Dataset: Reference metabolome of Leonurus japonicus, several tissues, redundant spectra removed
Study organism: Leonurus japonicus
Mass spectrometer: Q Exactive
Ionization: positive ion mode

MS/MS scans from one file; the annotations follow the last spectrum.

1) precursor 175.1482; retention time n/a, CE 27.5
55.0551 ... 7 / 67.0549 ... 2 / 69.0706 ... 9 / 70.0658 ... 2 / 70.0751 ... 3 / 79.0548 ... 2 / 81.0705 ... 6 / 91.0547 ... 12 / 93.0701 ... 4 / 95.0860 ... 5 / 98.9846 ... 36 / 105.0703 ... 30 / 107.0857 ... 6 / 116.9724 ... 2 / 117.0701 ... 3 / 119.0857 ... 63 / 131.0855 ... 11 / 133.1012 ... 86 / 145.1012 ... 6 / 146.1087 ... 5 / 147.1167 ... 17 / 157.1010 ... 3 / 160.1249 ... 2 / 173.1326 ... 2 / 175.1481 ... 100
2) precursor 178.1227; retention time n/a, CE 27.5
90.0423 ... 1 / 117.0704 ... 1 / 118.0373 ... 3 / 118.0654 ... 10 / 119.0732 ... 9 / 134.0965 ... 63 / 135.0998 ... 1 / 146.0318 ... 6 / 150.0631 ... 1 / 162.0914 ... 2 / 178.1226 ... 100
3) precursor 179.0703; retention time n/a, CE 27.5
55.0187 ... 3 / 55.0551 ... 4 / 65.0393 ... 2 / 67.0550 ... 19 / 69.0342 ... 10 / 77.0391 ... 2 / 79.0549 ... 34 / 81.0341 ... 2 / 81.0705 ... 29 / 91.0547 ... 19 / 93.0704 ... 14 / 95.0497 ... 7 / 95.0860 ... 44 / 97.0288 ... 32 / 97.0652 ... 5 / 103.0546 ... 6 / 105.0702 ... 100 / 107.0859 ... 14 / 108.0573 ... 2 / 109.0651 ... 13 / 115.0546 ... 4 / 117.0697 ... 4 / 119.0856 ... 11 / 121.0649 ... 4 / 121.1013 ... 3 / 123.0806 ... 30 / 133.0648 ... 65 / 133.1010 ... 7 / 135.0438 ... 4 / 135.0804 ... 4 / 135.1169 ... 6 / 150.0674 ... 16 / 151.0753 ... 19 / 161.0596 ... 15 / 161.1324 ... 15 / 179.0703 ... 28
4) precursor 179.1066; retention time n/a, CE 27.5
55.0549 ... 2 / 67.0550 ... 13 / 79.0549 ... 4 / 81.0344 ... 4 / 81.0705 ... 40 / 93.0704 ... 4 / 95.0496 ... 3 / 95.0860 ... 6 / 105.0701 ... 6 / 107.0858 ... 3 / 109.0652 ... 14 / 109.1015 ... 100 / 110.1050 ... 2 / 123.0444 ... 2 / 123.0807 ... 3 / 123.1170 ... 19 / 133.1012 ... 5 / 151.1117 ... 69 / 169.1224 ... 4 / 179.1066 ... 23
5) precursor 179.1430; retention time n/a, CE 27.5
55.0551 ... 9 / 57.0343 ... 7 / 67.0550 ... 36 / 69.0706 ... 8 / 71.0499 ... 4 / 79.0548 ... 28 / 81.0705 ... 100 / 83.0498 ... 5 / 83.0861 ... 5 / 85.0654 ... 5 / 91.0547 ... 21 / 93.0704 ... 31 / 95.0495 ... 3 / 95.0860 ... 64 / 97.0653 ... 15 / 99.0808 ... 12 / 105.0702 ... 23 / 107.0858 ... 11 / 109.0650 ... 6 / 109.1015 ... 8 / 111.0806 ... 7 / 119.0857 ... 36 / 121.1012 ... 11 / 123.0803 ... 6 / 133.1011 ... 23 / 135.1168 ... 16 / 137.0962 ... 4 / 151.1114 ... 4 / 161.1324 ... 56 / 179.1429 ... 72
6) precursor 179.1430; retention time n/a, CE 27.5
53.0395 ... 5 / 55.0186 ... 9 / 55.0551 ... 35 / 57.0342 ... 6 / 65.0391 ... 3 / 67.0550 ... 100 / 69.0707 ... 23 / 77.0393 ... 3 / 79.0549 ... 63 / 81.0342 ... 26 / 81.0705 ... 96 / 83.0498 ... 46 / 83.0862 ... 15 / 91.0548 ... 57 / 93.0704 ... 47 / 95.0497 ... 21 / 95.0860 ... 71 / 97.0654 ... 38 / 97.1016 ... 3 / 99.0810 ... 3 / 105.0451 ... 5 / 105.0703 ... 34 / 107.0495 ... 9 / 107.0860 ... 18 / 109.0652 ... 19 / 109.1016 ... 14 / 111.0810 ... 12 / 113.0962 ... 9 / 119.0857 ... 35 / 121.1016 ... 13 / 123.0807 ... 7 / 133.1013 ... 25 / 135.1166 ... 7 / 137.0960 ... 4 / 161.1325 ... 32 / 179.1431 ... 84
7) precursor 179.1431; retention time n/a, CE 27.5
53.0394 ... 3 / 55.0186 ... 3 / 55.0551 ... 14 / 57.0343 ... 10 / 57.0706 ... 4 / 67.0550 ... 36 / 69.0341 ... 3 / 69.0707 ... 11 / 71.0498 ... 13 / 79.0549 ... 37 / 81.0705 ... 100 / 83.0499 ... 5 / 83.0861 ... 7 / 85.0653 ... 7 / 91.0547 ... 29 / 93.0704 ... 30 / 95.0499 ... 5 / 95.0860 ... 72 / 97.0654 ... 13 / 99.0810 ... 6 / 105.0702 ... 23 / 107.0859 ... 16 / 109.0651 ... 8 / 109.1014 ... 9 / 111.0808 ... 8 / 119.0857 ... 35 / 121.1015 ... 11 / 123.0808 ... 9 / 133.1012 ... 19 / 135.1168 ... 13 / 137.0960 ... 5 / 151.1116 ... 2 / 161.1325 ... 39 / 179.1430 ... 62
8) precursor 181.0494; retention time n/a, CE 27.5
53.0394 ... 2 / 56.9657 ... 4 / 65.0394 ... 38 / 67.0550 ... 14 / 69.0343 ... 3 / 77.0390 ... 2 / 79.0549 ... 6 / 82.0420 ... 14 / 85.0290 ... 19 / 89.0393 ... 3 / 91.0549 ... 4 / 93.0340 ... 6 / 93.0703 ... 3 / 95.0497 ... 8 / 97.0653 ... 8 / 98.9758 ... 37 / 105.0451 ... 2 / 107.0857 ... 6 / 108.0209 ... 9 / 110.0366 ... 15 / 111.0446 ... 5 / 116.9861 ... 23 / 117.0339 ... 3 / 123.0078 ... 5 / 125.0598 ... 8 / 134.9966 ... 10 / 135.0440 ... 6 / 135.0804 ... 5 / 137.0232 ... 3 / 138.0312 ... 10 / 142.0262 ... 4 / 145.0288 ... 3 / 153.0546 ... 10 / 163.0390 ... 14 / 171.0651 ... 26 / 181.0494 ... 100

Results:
1 (175.1482): Composition C13H19+; not identified further.
Ranked candidates for C13H20O [M+H-H2O]+: 0.12 2,5,5-trimethyl-1,3,6,7-tetrahydronaphthalen-2-ol, CC1(O)CC=C2C(=CCCC2(C)C)C1 | 0.03 CC1=CC2=CC(O)CC(C)(C)C2CC1 (in silico) | 0.85 something else
Peak assignments: 175.1481 = C13H19+ (precursor) | 147.1167 = C11H15+ | 145.1012 = C11H13+ | 133.1012 = C10H13+ | 131.0855 = C10H11+ | 119.0857 = C9H11+ | 107.0857 = C8H11+ | 105.0703 = C8H9+ | 95.0860 = C7H11+ | 93.0701 = C7H9+ | 91.0547 = C7H7+ | 81.0705 = C6H9+ | 69.0706 = C5H9+ | 55.0551 = C4H7+
2 (178.1227): C11H16NO+; most likely C11H15NO as [M+H]+. No structure assigned. Confidence 0.92.
Peak assignments: 178.1226 = C11H16NO+ (precursor) | 134.0965 = C9H12N+ | 119.0732 = C8H9N+• | 118.0654 = C8H8N+
3 (179.0703): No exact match. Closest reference: 2-(hydroxymethyl)benzoic acid, O=C(O)c1ccccc1CO ([M+H]+ 153.0546), shifted by +26.0157 (+C2H2). (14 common, 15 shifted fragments) Ion C10H11O3+, neutral C10H10O3. Suggests C2H2 more (two carbons and a double bond). The scaffold is a hypothesis.
Peak assignments: 179.0703 = C10H11O3+ (precursor) | 161.0596 = C10H9O2+ | 151.0753 = C9H11O2+ | 135.0804 = C9H11O+ | 135.0438 = C8H7O2+ | 133.0648 = C9H9O+ | 123.0806 = C8H11O+ | 121.0649 = C8H9O+ | 117.0697 = C9H9+ | 109.0651 = C7H9O+ | 107.0859 = C8H11+ | 105.0702 = C8H9+ | 97.0652 = C6H9O+ | 97.0288 = C5H5O2+ | 95.0860 = C7H11+ | 95.0497 = C6H7O+ | 93.0704 = C7H9+ | 91.0547 = C7H7+ | 81.0705 = C6H9+ | 81.0341 = C5H5O+ | 79.0549 = C6H7+ | 69.0342 = C4H5O+ | 67.0550 = C5H7+ | 65.0393 = C5H5+ | 55.0551 = C4H7+ | 55.0187 = C3H3O+
4 (179.1066): Composition C11H15O2+; not identified further. Confidence 0.99.
Peak assignments: 179.1066 = C11H15O2+ (precursor) | 151.1117 = C10H15O+ | 133.1012 = C10H13+ | 123.1170 = C9H15+ | 109.1015 = C8H13+ | 109.0652 = C7H9O+ | 105.0701 = C8H9+ | 95.0860 = C7H11+ | 93.0704 = C7H9+ | 81.0705 = C6H9+ | 81.0344 = C5H5O+ | 79.0549 = C6H7+ | 67.0550 = C5H7+
5 (179.1430): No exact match. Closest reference: 12-Hydroxy lauric acid, O=C(O)CCCCCCCCCCCO ([M+H-2H2O]+ 181.1587), shifted by -2.0157 (-H2). (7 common, 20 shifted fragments) Ion formula C12H19O+.
Peak assignments: 179.1429 = C12H19O+ (precursor) | 161.1324 = C12H17+ | 137.0962 = C9H13O+ | 135.1168 = C10H15+ | 133.1011 = C10H13+ | 123.0803 = C8H11O+ | 121.1012 = C9H13+ | 119.0857 = C9H11+ | 111.0806 = C7H11O+ | 109.1015 = C8H13+ | 109.0650 = C7H9O+ | 107.0858 = C8H11+ | 105.0702 = C8H9+ | 99.0808 = C6H11O+ | 97.0653 = C6H9O+ | 95.0860 = C7H11+ | 95.0495 = C6H7O+ | 93.0704 = C7H9+ | 91.0547 = C7H7+ | 85.0654 = C5H9O+ | 83.0861 = C6H11+ | 83.0498 = C5H7O+ | 81.0705 = C6H9+ | 79.0548 = C6H7+ | 71.0499 = C4H7O+ | 69.0706 = C5H9+ | 67.0550 = C5H7+ | 57.0343 = C3H5O+ | 55.0551 = C4H7+
6 (179.1430): Composition C12H19O+; not identified further. Confidence 1.00.
Peak assignments: 179.1431 = C12H19O+ (precursor) | 161.1325 = C12H17+ | 135.1166 = C10H15+ | 133.1013 = C10H13+ | 123.0807 = C8H11O+ | 121.1016 = C9H13+ | 119.0857 = C9H11+ | 113.0962 = C7H13O+ | 111.0810 = C7H11O+ | 109.1016 = C8H13+ | 109.0652 = C7H9O+ | 107.0860 = C8H11+ | 107.0495 = C7H7O+ | 105.0703 = C8H9+ | 97.0654 = C6H9O+ | 95.0860 = C7H11+ | 95.0497 = C6H7O+ | 93.0704 = C7H9+ | 91.0548 = C7H7+ | 83.0862 = C6H11+ | 83.0498 = C5H7O+ | 81.0705 = C6H9+ | 81.0342 = C5H5O+ | 79.0549 = C6H7+ | 69.0707 = C5H9+ | 67.0550 = C5H7+ | 57.0342 = C3H5O+ | 55.0551 = C4H7+ | 55.0186 = C3H3O+ | 53.0395 = C4H5+
7 (179.1431): Composition C12H19O+; not identified further.
Ranked candidates for C12H18O [M+H]+: 0.11 2-(cyclohexen-1-yl)cyclohexan-1-one, O=C1CCCCC1C1=CCCCC1 | 0.89 something else
Peak assignments: 179.1430 = C12H19O+ (precursor) | 161.1325 = C12H17+ | 137.0960 = C9H13O+ | 135.1168 = C10H15+ | 133.1012 = C10H13+ | 123.0808 = C8H11O+ | 121.1015 = C9H13+ | 119.0857 = C9H11+ | 111.0808 = C7H11O+ | 109.1014 = C8H13+ | 109.0651 = C7H9O+ | 107.0859 = C8H11+ | 105.0702 = C8H9+ | 99.0810 = C6H11O+ | 97.0654 = C6H9O+ | 95.0860 = C7H11+ | 95.0499 = C6H7O+ | 93.0704 = C7H9+ | 91.0547 = C7H7+ | 85.0653 = C5H9O+ | 83.0861 = C6H11+ | 83.0499 = C5H7O+ | 81.0705 = C6H9+ | 79.0549 = C6H7+ | 71.0498 = C4H7O+ | 69.0707 = C5H9+ | 67.0550 = C5H7+ | 57.0343 = C3H5O+ | 55.0551 = C4H7+
8 (181.0494): Composition C9H9O4+; not identified further. Confidence 1.00.
Peak assignments: 181.0494 = C9H9O4+ (precursor) | 163.0390 = C9H7O3+ | 153.0546 = C8H9O3+ | 145.0288 = C9H5O2+ | 142.0262 = C6H6O4+• | 138.0312 = C7H6O3+• | 137.0232 = C7H5O3+ | 135.0440 = C8H7O2+ | 125.0598 = C7H9O2+ | 117.0339 = C8H5O+ | 111.0446 = C6H7O2+ | 110.0366 = C6H6O2+• | 108.0209 = C6H4O2+• | 97.0653 = C6H9O+ | 95.0497 = C6H7O+ | 93.0703 = C7H9+ | 93.0340 = C6H5O+ | 91.0549 = C7H7+ | 89.0393 = C7H5+ | 85.0290 = C4H5O2+ | 79.0549 = C6H7+ | 77.0390 = C6H5+ | 69.0343 = C4H5O+ | 67.0550 = C5H7+ | 65.0394 = C5H5+ | 53.0394 = C4H5+
